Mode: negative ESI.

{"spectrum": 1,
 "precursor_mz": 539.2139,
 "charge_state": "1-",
 "data": [[59.0138, 6, "C2H3O2-"], [123.0452, 14, "C7H7O2-"], [125.0243, 12, "C6H5O3-"], [167.0349, 100, "C8H7O4-"], [317.2130, 12, "C20H29O3-"], [539.2117, 38, "precursor"]]}
ID: The ion is C26H35O12-. Confidence 0.95. Energy setting: 27.5.

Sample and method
Study organism: Astragalus membranaceus
Mass spectrometer: Q Exactive
Title: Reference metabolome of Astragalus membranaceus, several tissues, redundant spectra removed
